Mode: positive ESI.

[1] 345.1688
strong (>30%): 345.1682 [precursor]
medium (5-30%): 281.1538 [C19H21O2+ (CH2O2 + H2O lost)] 299.1641 [C19H23O3+ (CH2O2 lost)] 327.1590 [C20H23O4+ (H2O lost)]
weak (<5%): 107.0856 [C8H11+] 119.0857 [C9H11+] 143.0857 [C11H11+] 145.1014 [C11H13+] 157.1009 [C12H13+ (C8H12O5 lost)] 171.1171 [C13H15+ (C7H10O5 lost)] 173.0964 [C12H13O+ (C8H12O4 lost)] 183.1173 [C14H15+ (C6H10O5 lost)] 185.1327 [C14H17+ (C6H8O5 lost)] 195.1171 [C15H15+ (C5H10O5 lost)] 197.0959 [C14H13O+ (C6H12O4 lost)] 197.1328 [C15H17+ (C5H8O5 lost)] 211.1119 [C15H15O+ (C5H10O4 lost)] 211.1480 [C16H19+ (C4H6O5 lost)] 217.1228 [C14H17O2+ (C6H8O3 lost)] 229.1232 [C15H17O2+ (C5H8O3 lost)] 239.1061 [C16H15O2+ (C4H10O3 lost)] 239.1435 [C17H19O+ (C3H6O4 lost)] 243.1378 [C16H19O2+ (C4H6O3 lost)] 253.1590 [C18H21O+ (C2H4O4 lost)] 255.1739 [C18H23O+ (C2H2O4 lost)] 257.1538 [C17H21O2+ (C3H4O3 lost)] 267.1383 [C18H19O2+ (C2H6O3 lost)] 271.1690 [C18H23O2+ (C2H2O3 lost)] 283.1686 [C19H23O2+ (CH2O3 lost)] 285.1485 [C18H21O3+ (C2H4O2 lost)] 299.2003 301.1421 301.1796 [C19H25O3+ (CO2 lost)] 309.1483 [C20H21O3+ (2 H2O lost)] 327.1232 327.1967
Best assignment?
The ion is C20H25O5+. (p = 1.00). Observed at 7.3 min.

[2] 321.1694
strong (>30%): 257.1535 [C17H21O2+ (CH2O2 + H2O lost)] 261.1487 [C16H21O3+ (C2H4O2 lost)] 275.1643 [C17H23O3+ (CH2O2 lost)] 303.1591 [C18H23O4+ (H2O lost)] 321.1690 [precursor]
medium (5-30%): 95.0855 [C7H11+] 105.0698 [C8H9+] 107.0854 [C8H11+] 119.0854 [C9H11+] 121.1011 [C9H13+] 133.1011 [C10H13+ (C8H12O5 lost)] 135.0805 [C9H11O+ (C9H14O4 lost)] 137.0964 [C9H13O+ (C9H12O4 lost)] 145.1013 [C11H13+ (C7H12O5 lost)] 147.1162 [C11H15+ (C7H10O5 lost)] 157.1011 [C12H13+ (C6H12O5 lost)] 159.1170 [C12H15+ (C6H10O5 lost)] 171.1167 [C13H15+ (C5H10O5 lost)] 173.0960 [C12H13O+ (C6H12O4 lost)] 173.1325 [C13H17+ (C5H8O5 lost)] 175.1116 [C12H15O+ (C6H10O4 lost)] 185.1318 [C14H17+ (C4H8O5 lost)] 187.1119 [C13H15O+ (C5H10O4 lost)] 201.1268 [C14H17O+ (C4H8O4 lost)] 203.1069 [C13H15O2+ (C5H10O3 lost)] 211.1488 [C16H19+ (C2H6O5 lost)] 215.1077 [C14H15O2+ (C4H10O3 lost)] 215.1429 [C15H19O+ (C3H6O4 lost)] 217.1223 [C14H17O2+ (C4H8O3 lost)] 229.1231 [C15H17O2+ (C3H8O3 lost)] 229.1584 [C16H21O+ (C2H4O4 lost)] 233.1533 [C15H21O2+ (C3H4O3 lost)] 243.1380 [C16H19O2+ (C2H6O3 lost)] 257.1071 259.1687 [C17H23O2+ (CH2O3 lost)] 285.1485 [C18H21O3+ (2 H2O lost)]
Best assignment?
C18H25O5+; most likely C18H24O5 as [M+H]+. No structure assigned. (p = 0.87). Observed at 7.3 min.

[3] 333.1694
strong (>30%): 287.1640 [C18H23O3+ (CH2O2 lost)] 315.1588 [C19H23O4+ (H2O lost)] 333.1685 [precursor]
medium (5-30%): 81.0701 [C6H9+] 95.0856 [C7H11+] 107.0854 [C8H11+] 119.0853 [C9H11+] 121.1012 [C9H13+] 133.1013 [C10H13+] 157.1012 [C12H13+ (C7H12O5 lost)] 159.1171 [C12H15+ (C7H10O5 lost)] 161.0963 [C11H13O+ (C8H12O4 lost)] 171.1170 [C13H15+ (C6H10O5 lost)] 175.1113 [C12H15O+ (C7H10O4 lost)] 185.1323 [C14H17+ (C5H8O5 lost)] 187.1115 [C13H15O+ (C6H10O4 lost)] 199.1116 [C14H15O+ (C5H10O4 lost)] 199.1487 [C15H19+ (C4H6O5 lost)] 203.1060 [C13H15O2+ (C6H10O3 lost)] 213.1271 [C15H17O+ (C4H8O4 lost)] 223.1484 [C17H19+ (C2H6O5 lost)] 227.1431 [C16H19O+ (C3H6O4 lost)] 231.1379 [C15H19O2+ (C4H6O3 lost)] 241.1215 [C16H17O2+ (C3H8O3 lost)] 241.1586 [C17H21O+ (C2H4O4 lost)] 245.1528 [C16H21O2+ (C3H4O3 lost)] 255.1383 [C17H19O2+ (C2H6O3 lost)] 259.1689 [C17H23O2+ (C2H2O3 lost)] 269.1536 [C18H21O2+ (CH2O2 + H2O lost)] 269.1896 273.1486 [C17H21O3+ (C2H4O2 lost)] 287.1998 297.1485 [C19H21O3+ (2 H2O lost)] 297.1843 315.1221 315.1957
What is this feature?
The ion is C19H25O5+. (p = 1.00). Observed at 7.3 min.

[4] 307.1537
strong (>30%): 243.1381 [C16H19O2+ (CH2O2 + H2O lost)] 261.1488 [C16H21O3+ (CH2O2 lost)] 289.1433 [C17H21O4+ (H2O lost)] 307.1530 [precursor]
medium (5-30%): 105.0699 [C8H9+] 107.0852 [C8H11+] 119.0855 [C9H11+ (C8H12O5 lost)] 121.1011 [C9H13+ (C8H10O5 lost)] 133.1014 [C10H13+ (C7H10O5 lost)] 141.0543 [C7H9O3+ (C10H14O2 lost)] 145.1012 [C11H13+ (C6H10O5 lost)] 157.1010 [C12H13+ (C5H10O5 lost)] 159.0809 [C11H11O+ (C6H12O4 lost)] 159.1167 [C12H15+ (C5H8O5 lost)] 161.0959 [C11H13O+ (C6H10O4 lost)] 171.1167 [C13H15+ (C4H8O5 lost)] 173.0958 [C12H13O+ (C5H10O4 lost)] 173.1326 [C13H17+ (C4H6O5 lost)] 185.1320 [C14H17+ (C3H6O5 lost)] 187.1118 [C13H15O+ (C4H8O4 lost)] 187.1478 [C14H19+ (C3H4O5 lost)] 189.1278 [C13H17O+ (C4H6O4 lost)] 191.1060 [C12H15O2+ (C5H8O3 lost)] 201.1275 [C14H17O+ (C3H6O4 lost)] 203.1057 215.1073 [C14H15O2+ (C3H8O3 lost)] 215.1432 [C15H19O+ (C2H4O4 lost)] 219.1374 [C14H19O2+ (C3H4O3 lost)] 225.1277 [C16H17O+ (CH6O4 lost)] 229.1227 [C15H17O2+ (C2H6O3 lost)] 243.1744 247.1328 [C15H19O3+ (C2H4O2 lost)] 261.1852 271.1331 [C17H19O3+ (2 H2O lost)] 271.1695 289.1795
Best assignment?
C17H23O5+; most likely C17H22O5 as [M+H]+. No structure assigned. (p = 0.79). Observed at 7.4 min.

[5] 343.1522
strong (>30%): 343.1521 [precursor]
medium (5-30%): 225.0913 [C15H13O2+ (C3H11NaO3 lost)] 269.0815 299.1620 [C17H24NaO3+ (CO2 lost)] 325.1425
weak (<5%): 83.0493 [C5H7O+] 95.0853 [C7H11+] 105.0697 [C8H9+] 107.0855 [C8H11+] 123.0802 [C8H11O+] 135.0804 [C9H11O+] 159.0801 [C11H11O+ (C7H13NaO4 lost)] 169.1014 [C13H13+ (C5H11NaO5 lost)] 173.0965 [C12H13O+ (C6H11NaO4 lost)] 195.1172 [C15H15+ (C3H9NaO5 lost)] 197.0964 [C14H13O+ (C4H11NaO4 lost)] 201.0902 [C13H13O2+ (C5H11NaO3 lost)] 209.1324 [C16H17+ (C2H7NaO5 lost)] 213.0905 [C14H13O2+ (C4H11NaO3 lost)] 237.1280 [C17H17O+ (CH7NaO4 lost)] 250.1882 262.1881 265.1224 [C18H17O2+ (H7NaO3 lost)] 269.1535 [C18H21O2+ (H3NaO3 lost)] 279.1383 279.1732 280.1624 281.1530 283.1328 [C18H19O3+ (H5NaO2 lost)] 283.1690 297.1490 297.1850 307.1338 308.1573 325.1795 326.1680
Which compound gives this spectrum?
The ion is C18H24NaO5+. This ion alone may not settle the call. (p = 0.97). Observed at 7.4 min.

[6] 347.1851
strong (>30%): 329.1745 [C20H25O4+ (H2O lost)] 347.1842 [precursor]
medium (5-30%): 83.0493 [C5H7O+] 107.0856 [C8H11+] 119.0856 [C9H11+] 145.1013 [C11H13+] 157.1012 [C12H13+ (C8H14O5 lost)] 161.0963 [C11H13O+ (C9H14O4 lost)] 171.1166 [C13H15+ (C7H12O5 lost)] 173.0964 [C12H13O+ (C8H14O4 lost)] 183.1169 [C14H15+ (C6H12O5 lost)] 185.1323 [C14H17+ (C6H10O5 lost)] 197.1322 [C15H17+ (C5H10O5 lost)] 199.1118 [C14H15O+ (C6H12O4 lost)] 201.1266 [C14H17O+ (C6H10O4 lost)] 211.1480 [C16H19+ (C4H8O5 lost)] 213.1282 [C15H17O+ (C5H10O4 lost)] 223.1482 [C17H19+ (C3H8O5 lost)] 227.1074 [C15H15O2+ (C5H12O3 lost)] 227.1433 [C16H19O+ (C4H8O4 lost)] 241.1227 [C16H17O2+ (C4H10O3 lost)] 241.1597 [C17H21O+ (C3H6O4 lost)] 255.1382 [C17H19O2+ (C3H8O3 lost)] 255.1750 [C18H23O+ (C2H4O4 lost)] 265.1586 [C19H21O+ (CH6O4 lost)] 269.1537 [C18H21O2+ (C2H6O3 lost)] 273.1849 [C18H25O2+ (C2H2O3 lost)] 283.1335 [C18H19O3+ (C2H8O2 lost)] 283.1692 [C19H23O2+ (CH2O2 + H2O lost)] 287.1281 [C17H19O4+ (C3H8O lost)] 287.1642 [C18H23O3+ (C2H4O2 lost)] 301.1434 [C18H21O4+ (C2H6O lost)] 301.1799 [C19H25O3+ (CH2O2 lost)] 311.1639 [C20H23O3+ (2 H2O lost)] 315.1237 329.1375
Annotation?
The ion is C20H27O5+. (p = 1.00). Observed at 7.4 min.

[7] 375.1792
strong (>30%): 375.1787 [precursor]
medium (5-30%): 269.1537 [C18H21O2+ (C3H6O4 lost)] 283.1696 [C19H23O2+ (C2H4O4 lost)] 311.1643 [C20H23O3+ (CH2O2 + H2O lost)] 329.1748 [C20H25O4+ (CH2O2 lost)] 357.1694 [C21H25O5+ (H2O lost)]
weak (<5%): 105.0699 [C8H9+] 107.0855 [C8H11+] 119.0857 [C9H11+] 133.1012 [C10H13+] 145.1013 [C11H13+] 147.1171 [C11H15+] 157.1012 [C12H13+] 159.1170 [C12H15+] 161.0966 [C11H13O+] 171.1169 [C13H15+] 177.0911 [C11H13O2+ (C10H14O4 lost)] 183.1166 [C14H15+ (C7H12O6 lost)] 197.1326 [C15H17+ (C6H10O6 lost)] 213.1269 [C15H17O+ (C6H10O5 lost)] 251.1428 [C18H19O+ (C3H8O5 lost)] 255.1379 [C17H19O2+ (C4H8O4 lost)] 279.1398 283.1329 [C18H19O3+ (C3H8O3 lost)] 293.1532 [C20H21O2+ (CH6O4 lost)] 297.1486 [C19H21O3+ (C2H6O3 lost)] 311.2009 315.1590 [C19H23O4+ (C2H4O2 lost)] 329.2125 331.1517 331.1898 [C20H27O4+ (CO2 lost)] 339.1590 [C21H23O4+ (2 H2O lost)] 339.1960 343.1527 357.1322 357.2071
What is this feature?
The ion is C21H27O6+. (p = 1.00). Observed at 7.4 min.

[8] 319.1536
strong (>30%): 319.1523 [precursor]
medium (5-30%): 95.0855 [C7H11+] 119.0856 [C9H11+] 121.1012 [C9H13+ (C9H10O5 lost)] 133.1013 [C10H13+ (C8H10O5 lost)] 135.0802 [C9H11O+ (C9H12O4 lost)] 143.0856 [C11H11+ (C7H12O5 lost)] 145.1011 [C11H13+ (C7H10O5 lost)] 157.1013 [C12H13+ (C6H10O5 lost)] 159.1166 [C12H15+ (C6H8O5 lost)] 169.1012 [C13H13+ (C5H10O5 lost)] 171.1168 [C13H15+ (C5H8O5 lost)] 173.0960 [C12H13O+ (C6H10O4 lost)] 173.1328 [C13H17+ (C5H6O5 lost)] 185.1322 [C14H17+ (C4H6O5 lost)] 199.1122 [C14H15O+ (C4H8O4 lost)] 199.1482 [C15H19+ (C3H4O5 lost)] 209.1321 [C16H17+ (C2H6O5 lost)] 211.1487 [C16H19+ (C2H4O5 lost)] 213.1282 [C15H17O+ (C3H6O4 lost)] 227.1435 [C16H19O+ (C2H4O4 lost)] 231.1381 [C15H19O2+ (C3H4O3 lost)] 241.1214 245.1538 [C16H21O2+ (C2H2O3 lost)] 255.1380 [C17H19O2+ (CH2O2 + H2O lost)] 255.1752 257.1541 [C17H21O2+ (CH2O3 lost)] 259.1334 [C16H19O3+ (C2H4O2 lost)] 259.1681 273.1483 [C17H21O3+ (CH2O2 lost)] 273.1844 283.1371 283.1645 301.1435 [C18H21O4+ (H2O lost)] 301.1799
weak (<5%): 284.1360
Identity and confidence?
The ion is C18H23O5+. (p = 1.00). Observed at 7.4 min.

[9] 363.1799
strong (>30%): 299.1643 [C19H23O3+ (CH2O2 + H2O lost)] 345.1696 [C20H25O5+ (H2O lost)] 363.1790 [precursor]
medium (5-30%): 119.0857 [C9H11+] 121.1012 [C9H13+] 133.1012 [C10H13+] 145.1014 [C11H13+] 157.1014 [C12H13+] 159.1171 [C12H15+] 171.1165 [C13H15+ (C7H12O6 lost)] 173.0959 [C12H13O+ (C8H14O5 lost)] 173.1328 [C13H17+ (C7H10O6 lost)] 175.1120 [C12H15O+ (C8H12O5 lost)] 183.1165 [C14H15+ (C6H12O6 lost)] 185.1328 [C14H17+ (C6H10O6 lost)] 197.1328 [C15H17+ (C5H10O6 lost)] 211.1486 [C16H19+ (C4H8O6 lost)] 215.1073 [C14H15O2+ (C6H12O4 lost)] 225.1632 [C17H21+ (C3H6O6 lost)] 229.1222 [C15H17O2+ (C5H10O4 lost)] 231.1374 [C15H19O2+ (C5H8O4 lost)] 239.1429 [C17H19O+ (C3H8O5 lost)] 243.1380 [C16H19O2+ (C4H8O4 lost)] 253.1588 [C18H21O+ (C2H6O5 lost)] 257.1538 [C17H21O2+ (C3H6O4 lost)] 267.1383 [C18H19O2+ (C2H8O4 lost)] 271.1692 [C18H23O2+ (C2H4O4 lost)] 281.1535 [C19H21O2+ (CH6O4 lost)] 285.1487 [C18H21O3+ (C2H6O3 lost)] 289.1808 [C18H25O3+ (C2H2O3 lost)] 299.2007 300.1680 303.1589 [C18H23O4+ (C2H4O2 lost)] 317.1749 [C19H25O4+ (CH2O2 lost)] 327.1594 [C20H23O4+ (2 H2O lost)] 345.2065
What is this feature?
C20H27O6+; most likely C20H26O6 as [M+H]+. No structure assigned. (p = 0.92). Observed at 7.4 min.

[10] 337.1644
strong (>30%): 273.1491 [C17H21O3+ (CH2O2 + H2O lost)] 291.1599 [C17H23O4+ (CH2O2 lost)] 319.1546 [C18H23O5+ (H2O lost)] 337.1638 [precursor]
medium (5-30%): 107.0854 [C8H11+] 119.0854 [C9H11+] 121.1012 [C9H13+] 123.0807 [C8H11O+] 133.1012 [C10H13+] 145.1012 [C11H13+ (C7H12O6 lost)] 147.1175 [C11H15+ (C7H10O6 lost)] 149.0960 [C10H13O+ (C8H12O5 lost)] 159.1170 [C12H15+ (C6H10O6 lost)] 161.0961 [C11H13O+ (C7H12O5 lost)] 171.1164 [C13H15+ (C5H10O6 lost)] 173.0962 [C12H13O+ (C6H12O5 lost)] 173.1326 [C13H17+ (C5H8O6 lost)] 175.1120 [C12H15O+ (C6H10O5 lost)] 185.1326 [C14H17+ (C4H8O6 lost)] 187.1118 [C13H15O+ (C5H10O5 lost)] 189.1273 [C13H17O+ (C5H8O5 lost)] 203.1066 [C13H15O2+ (C5H10O4 lost)] 213.1275 [C15H17O+ (C3H8O5 lost)] 217.1231 [C14H17O2+ (C4H8O4 lost)] 227.1432 [C16H19O+ (C2H6O5 lost)] 231.1382 [C15H19O2+ (C3H6O4 lost)] 245.1535 [C16H21O2+ (C2H4O4 lost)] 255.1374 [C17H19O2+ (CH6O4 lost)] 259.1332 [C16H19O3+ (C2H6O3 lost)] 273.1852 275.1651 [C17H23O3+ (CH2O3 lost)] 277.1444 [C16H21O4+ (C2H4O2 lost)] 301.1442 [C18H21O4+ (2 H2O lost)] 301.1806 305.1375 [C17H21O5+ (CH4O lost)] 319.1905
Best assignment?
C18H25O6+; most likely C18H24O6 as [M+H]+. No structure assigned. (p = 0.97). Observed at 7.4 min.

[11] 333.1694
strong (>30%): 269.1538 [C18H21O2+ (CH2O2 + H2O lost)] 287.1645 [C18H23O3+ (CH2O2 lost)] 315.1591 [C19H23O4+ (H2O lost)] 333.1688 [precursor]
medium (5-30%): 95.0855 [C7H11+] 105.0696 [C8H9+] 107.0855 [C8H11+] 119.0856 [C9H11+] 121.1012 [C9H13+] 133.1012 [C10H13+] 145.1010 [C11H13+ (C8H12O5 lost)] 157.1016 [C12H13+ (C7H12O5 lost)] 159.1169 [C12H15+ (C7H10O5 lost)] 161.0961 [C11H13O+ (C8H12O4 lost)] 171.1170 [C13H15+ (C6H10O5 lost)] 173.1325 [C13H17+ (C6H8O5 lost)] 183.1171 [C14H15+ (C5H10O5 lost)] 185.1325 [C14H17+ (C5H8O5 lost)] 199.1486 [C15H19+ (C4H6O5 lost)] 209.1328 [C16H17+ (C3H8O5 lost)] 217.1225 [C14H17O2+ (C5H8O3 lost)] 223.1484 [C17H19+ (C2H6O5 lost)] 225.1636 [C17H21+ (C2H4O5 lost)] 227.1432 [C16H19O+ (C3H6O4 lost)] 227.1790 [C17H23+ (C2H2O5 lost)] 231.1385 [C15H19O2+ (C4H6O3 lost)] 241.1588 [C17H21O+ (C2H4O4 lost)] 243.1746 [C17H23O+ (C2H2O4 lost)] 245.1532 [C16H21O2+ (C3H4O3 lost)] 251.1427 [C18H19O+ (CH6O4 lost)] 255.1379 [C17H19O2+ (C2H6O3 lost)] 259.1696 [C17H23O2+ (C2H2O3 lost)] 271.1688 [C18H23O2+ (CH2O3 lost)] 273.1492 [C17H21O3+ (C2H4O2 lost)] 297.1486 [C19H21O3+ (2 H2O lost)] 315.1957
Annotation?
The ion is C19H25O5+. (p = 1.00). Observed at 7.4 min.

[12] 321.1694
strong (>30%): 257.1538 [C17H21O2+ (CH2O2 + H2O lost)] 275.1643 [C17H23O3+ (CH2O2 lost)] 303.1588 [C18H23O4+ (H2O lost)] 321.1691 [precursor]
medium (5-30%): 83.0495 [C5H7O+] 93.0700 [C7H9+] 95.0856 [C7H11+] 107.0856 [C8H11+] 119.0856 [C9H11+] 121.1012 [C9H13+] 133.1013 [C10H13+ (C8H12O5 lost)] 145.1012 [C11H13+ (C7H12O5 lost)] 147.1167 [C11H15+ (C7H10O5 lost)] 157.1014 [C12H13+ (C6H12O5 lost)] 159.1171 [C12H15+ (C6H10O5 lost)] 161.0963 [C11H13O+ (C7H12O4 lost)] 171.1167 [C13H15+ (C5H10O5 lost)] 173.0966 [C12H13O+ (C6H12O4 lost)] 173.1326 [C13H17+ (C5H8O5 lost)] 175.1118 [C12H15O+ (C6H10O4 lost)] 187.1115 [C13H15O+ (C5H10O4 lost)] 187.1483 [C14H19+ (C4H6O5 lost)] 197.1335 [C15H17+ (C3H8O5 lost)] 201.1274 [C14H17O+ (C4H8O4 lost)] 203.1069 [C13H15O2+ (C5H10O3 lost)] 211.1486 [C16H19+ (C2H6O5 lost)] 215.1072 [C14H15O2+ (C4H10O3 lost)] 215.1431 [C15H19O+ (C3H6O4 lost)] 217.1227 [C14H17O2+ (C4H8O3 lost)] 229.1593 [C16H21O+ (C2H4O4 lost)] 233.1541 [C15H21O2+ (C3H4O3 lost)] 239.1427 [C17H19O+ (CH6O4 lost)] 243.1382 [C16H19O2+ (C2H6O3 lost)] 261.1490 [C16H21O3+ (C2H4O2 lost)] 285.1487 [C18H21O3+ (2 H2O lost)] 303.1230
Best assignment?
C18H25O5+; most likely C18H24O5 as [M+H]+. No structure assigned. (p = 0.91). Observed at 7.4 min.

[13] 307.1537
strong (>30%): 289.1436 [C17H21O4+ (H2O lost)] 307.1526 [precursor]
medium (5-30%): 81.0699 [C6H9+] 105.0698 [C8H9+] 119.0856 [C9H11+ (C8H12O5 lost)] 121.1013 [C9H13+ (C8H10O5 lost)] 123.0802 [C8H11O+ (C9H12O4 lost)] 133.1015 [C10H13+ (C7H10O5 lost)] 145.1011 [C11H13+ (C6H10O5 lost)] 147.1166 [C11H15+ (C6H8O5 lost)] 157.1004 [C12H13+ (C5H10O5 lost)] 159.0807 [C11H11O+ (C6H12O4 lost)] 159.1168 [C12H15+ (C5H8O5 lost)] 161.0962 [C11H13O+ (C6H10O4 lost)] 171.1172 [C13H15+ (C4H8O5 lost)] 173.0967 [C12H13O+ (C5H10O4 lost)] 173.1328 [C13H17+ (C4H6O5 lost)] 175.1122 [C12H15O+ (C5H8O4 lost)] 185.1330 [C14H17+ (C3H6O5 lost)] 187.1112 [C13H15O+ (C4H8O4 lost)] 187.1484 [C14H19+ (C3H4O5 lost)] 191.1064 [C12H15O2+ (C5H8O3 lost)] 201.1276 [C14H17O+ (C3H6O4 lost)] 205.1224 [C13H17O2+ (C4H6O3 lost)] 215.1436 [C15H19O+ (C2H4O4 lost)] 219.1382 [C14H19O2+ (C3H4O3 lost)] 229.1223 [C15H17O2+ (C2H6O3 lost)] 233.1536 [C15H21O2+ (C2H2O3 lost)] 243.1379 [C16H19O2+ (CH2O2 + H2O lost)] 243.1743 247.1326 [C15H19O3+ (C2H4O2 lost)] 261.1489 [C16H21O3+ (CH2O2 lost)] 261.1849 271.1338 [C17H19O3+ (2 H2O lost)] 271.1656 289.1796
Identity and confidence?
C17H23O5+; most likely C17H22O5 as [M+H]+. No structure assigned. (p = 0.79). Observed at 7.5 min.

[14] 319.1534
strong (>30%): 171.1168 [C13H15+ (C5H8O5 lost)] 259.1693 319.1526 [precursor]
medium (5-30%): 107.0855 [C8H11+] 119.0855 [C9H11+] 133.1013 [C10H13+ (C8H10O5 lost)] 145.1017 [C11H13+ (C7H10O5 lost)] 147.1167 [C11H15+ (C7H8O5 lost)] 153.0549 [C8H9O3+ (C10H14O2 lost)] 157.1013 [C12H13+ (C6H10O5 lost)] 159.1170 [C12H15+ (C6H8O5 lost)] 161.0961 [C11H13O+ (C7H10O4 lost)] 173.0961 [C12H13O+ (C6H10O4 lost)] 173.1325 [C13H17+ (C5H6O5 lost)] 185.1324 [C14H17+ (C4H6O5 lost)] 199.1118 [C14H15O+ (C4H8O4 lost)] 199.1485 [C15H19+ (C3H4O5 lost)] 213.1278 [C15H17O+ (C3H6O4 lost)] 217.1224 [C14H17O2+ (C4H6O3 lost)] 227.1431 [C16H19O+ (C2H4O4 lost)] 231.1381 [C15H19O2+ (C3H4O3 lost)] 235.1330 [C14H19O3+ (C4H4O2 lost)] 241.1220 [C16H17O2+ (C2H6O3 lost)] 241.1588 [C17H21O+ (CH2O4 lost)] 245.1529 [C16H21O2+ (C2H2O3 lost)] 255.1381 [C17H19O2+ (CH2O2 + H2O lost)] 255.1740 257.1533 [C17H21O2+ (CH2O3 lost)] 259.1332 [C16H19O3+ (C2H4O2 lost)] 273.1487 [C17H21O3+ (CH2O2 lost)] 273.1848 283.1335 [C18H19O3+ (2 H2O lost)] 283.1654 301.1151 301.1437 [C18H21O4+ (H2O lost)] 301.1801
Annotation?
The ion is C18H23O5+. (p = 1.00). Observed at 7.5 min.

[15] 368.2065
strong (>30%): 243.1743 [C17H23O+ (C2H7NO5 lost)] 259.1689 [C17H23O2+ (C2H7NO4 lost)] 287.1641 [C18H23O3+ (CH7NO3 lost)] 289.1800 [C18H25O3+ (CH5NO3 lost)] 305.1747 [C18H25O4+ (CH5NO2 lost)] 315.1589 [C19H23O4+ (2 H2O + NH3 lost)] 333.1696 [C19H25O5+ (H2O + NH3 lost)] 351.1803 [C19H27O6+ (NH3 lost)]
medium (5-30%): 107.0858 [C8H11+] 121.1011 [C9H13+] 157.1014 [C12H13+] 171.1170 [C13H15+ (C6H15NO6 lost)] 173.1326 [C13H17+ (C6H13NO6 lost)] 185.1323 [C14H17+ (C5H13NO6 lost)] 187.1480 [C14H19+ (C5H11NO6 lost)] 215.1795 [C16H23+ (C3H7NO6 lost)] 225.1640 [C17H21+ (C2H9NO6 lost)] 227.1797 [C17H23+ (C2H7NO6 lost)] 231.1380 [C15H19O2+ (C4H11NO4 lost)] 241.1584 [C17H21O+ (C2H9NO5 lost)] 245.1536 [C16H21O2+ (C3H9NO4 lost)] 245.1898 [C17H25O+ (C2H5NO5 lost)] 255.1382 [C17H19O2+ (C2H11NO4 lost)] 261.1848 [C17H25O2+ (C2H5NO4 lost)] 269.1538 [C18H21O2+ (CH9NO4 lost)] 271.1691 [C18H23O2+ (CH7NO4 lost)] 273.1486 [C17H21O3+ (C2H9NO3 lost)] 287.1986 291.1588 [C17H23O4+ (C2H7NO2 lost)] 305.1384 [C17H21O5+ (C2H9NO lost)] 319.1545 [C18H23O5+ (CH7NO lost)] 327.1203 327.1580 333.1326 333.2065 351.1427
Identity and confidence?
C19H30NO6+; most likely C19H26O6 as [M+NH4]+. No structure assigned. (p = 0.92). Observed at 7.5 min.

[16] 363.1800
strong (>30%): 159.1168 [C12H15+] 199.0964 [C10H15O4+ (C10H12O2 lost)] 285.1486 [C18H21O3+ (C2H6O3 lost)] 299.1643 [C19H23O3+ (CH2O2 + H2O lost)] 303.1585 [C18H23O4+ (C2H4O2 lost)] 317.1750 [C19H25O4+ (CH2O2 lost)] 345.1697 [C20H25O5+ (H2O lost)] 363.1789 [precursor]
medium (5-30%): 107.0856 [C8H11+] 119.0854 [C9H11+] 121.0645 [C8H9O+] 133.1009 [C10H13+] 135.0803 [C9H11O+] 157.1012 [C12H13+] 163.0757 [C10H11O2+] 167.0704 [C9H11O3+ (C11H16O3 lost)] 171.1166 [C13H15+ (C7H12O6 lost)] 185.0963 [C13H13O+ (C7H14O5 lost)] 187.1116 [C13H15O+ (C7H12O5 lost)] 197.1324 [C15H17+ (C5H10O6 lost)] 199.1479 [C15H19+ (C5H8O6 lost)] 203.1063 [C13H15O2+ (C7H12O4 lost)] 211.1476 [C16H19+ (C4H8O6 lost)] 215.1070 [C14H15O2+ (C6H12O4 lost)] 215.1427 [C15H19O+ (C5H8O5 lost)] 225.1286 239.1448 243.1378 [C16H19O2+ (C4H8O4 lost)] 257.1543 [C17H21O2+ (C3H6O4 lost)] 267.1381 [C18H19O2+ (C2H8O4 lost)] 271.1692 [C18H23O2+ (C2H4O4 lost)] 281.1538 [C19H21O2+ (CH6O4 lost)] 287.1642 [C18H23O3+ (C2H4O3 lost)] 299.2005 327.1600 [C20H23O4+ (2 H2O lost)] 331.1531 [C19H23O5+ (CH4O lost)]
Annotation?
C20H27O6+; most likely C20H26O6 as [M+H]+. No structure assigned. (p = 0.83). Observed at 7.5 min.

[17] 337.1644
strong (>30%): 231.1383 [C15H19O2+ (C3H6O4 lost)] 245.1534 [C16H21O2+ (C2H4O4 lost)] 273.1487 [C17H21O3+ (CH2O2 + H2O lost)] 291.1591 [C17H23O4+ (CH2O2 lost)] 301.1793 319.1539 [C18H23O5+ (H2O lost)] 319.1905 337.1636 [precursor]
medium (5-30%): 105.0700 [C8H9+] 107.0852 [C8H11+] 119.0857 [C9H11+] 121.1012 [C9H13+] 123.0806 [C8H11O+] 133.1013 [C10H13+] 135.0806 [C9H11O+] 145.1008 [C11H13+ (C7H12O6 lost)] 157.1010 [C12H13+ (C6H12O6 lost)] 159.1170 [C12H15+ (C6H10O6 lost)] 161.0961 [C11H13O+ (C7H12O5 lost)] 171.1171 [C13H15+ (C5H10O6 lost)] 173.0962 [C12H13O+ (C6H12O5 lost)] 173.1326 [C13H17+ (C5H8O6 lost)] 175.1117 [C12H15O+ (C6H10O5 lost)] 185.1328 [C14H17+ (C4H8O6 lost)] 189.0907 [C12H13O2+ (C6H12O4 lost)] 189.1279 [C13H17O+ (C5H8O5 lost)] 199.1483 [C15H19+ (C3H6O6 lost)] 213.1273 [C15H17O+ (C3H8O5 lost)] 217.1227 [C14H17O2+ (C4H8O4 lost)] 227.1435 [C16H19O+ (C2H6O5 lost)] 255.1374 [C17H19O2+ (CH6O4 lost)] 259.1332 [C16H19O3+ (C2H6O3 lost)] 273.1843 275.1636 [C17H23O3+ (CH2O3 lost)] 301.1433 [C18H21O4+ (2 H2O lost)] 305.1368
Annotation?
C18H25O6+; most likely C18H24O6 as [M+H]+. No structure assigned. (p = 0.97). Observed at 7.5 min.

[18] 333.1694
strong (>30%): 287.1644 [C18H23O3+ (CH2O2 lost)] 315.1591 [C19H23O4+ (H2O lost)] 333.1686 [precursor]
medium (5-30%): 107.0856 [C8H11+] 145.1013 [C11H13+ (C8H12O5 lost)] 157.1009 [C12H13+ (C7H12O5 lost)] 159.1170 [C12H15+ (C7H10O5 lost)] 171.1169 [C13H15+ (C6H10O5 lost)] 173.1326 [C13H17+ (C6H8O5 lost)] 179.0701 [C10H11O3+ (C9H14O2 lost)] 183.1167 [C14H15+ (C5H10O5 lost)] 185.1323 [C14H17+ (C5H8O5 lost)] 187.1115 [C13H15O+ (C6H10O4 lost)] 187.1483 [C14H19+ (C5H6O5 lost)] 199.1485 [C15H19+ (C4H6O5 lost)] 201.1275 [C14H17O+ (C5H8O4 lost)] 209.1325 [C16H17+ (C3H8O5 lost)] 223.1487 [C17H19+ (C2H6O5 lost)] 225.1639 [C17H21+ (C2H4O5 lost)] 227.1437 [C16H19O+ (C3H6O4 lost)] 227.1793 [C17H23+ (C2H2O5 lost)] 241.1586 [C17H21O+ (C2H4O4 lost)] 243.1748 [C17H23O+ (C2H2O4 lost)] 245.1541 [C16H21O2+ (C3H4O3 lost)] 251.1433 [C18H19O+ (CH6O4 lost)] 255.1376 [C17H19O2+ (C2H6O3 lost)] 259.1693 [C17H23O2+ (C2H2O3 lost)] 269.1537 [C18H21O2+ (CH2O2 + H2O lost)] 271.1691 [C18H23O2+ (CH2O3 lost)] 273.1488 [C17H21O3+ (C2H4O2 lost)] 287.1291 287.1995 297.1490 [C19H21O3+ (2 H2O lost)] 315.0256 315.1223 315.1956
What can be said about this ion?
The ion is C19H25O5+. (p = 1.00). Observed at 7.5 min.

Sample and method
Source given for the study: environmental samples
MS platform: Q Exactive
Study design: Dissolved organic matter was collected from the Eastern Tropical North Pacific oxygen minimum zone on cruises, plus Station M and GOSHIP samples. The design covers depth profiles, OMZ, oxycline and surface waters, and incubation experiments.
Run details: setting: oxycline; method: C18 reverse phase, Q Exactive, positive ESI; material: dissolved organic matter from seawater (PPL extract); extract: solid phase extraction (PPL), methanol
Title: Lab ETNP 2017 and 2018
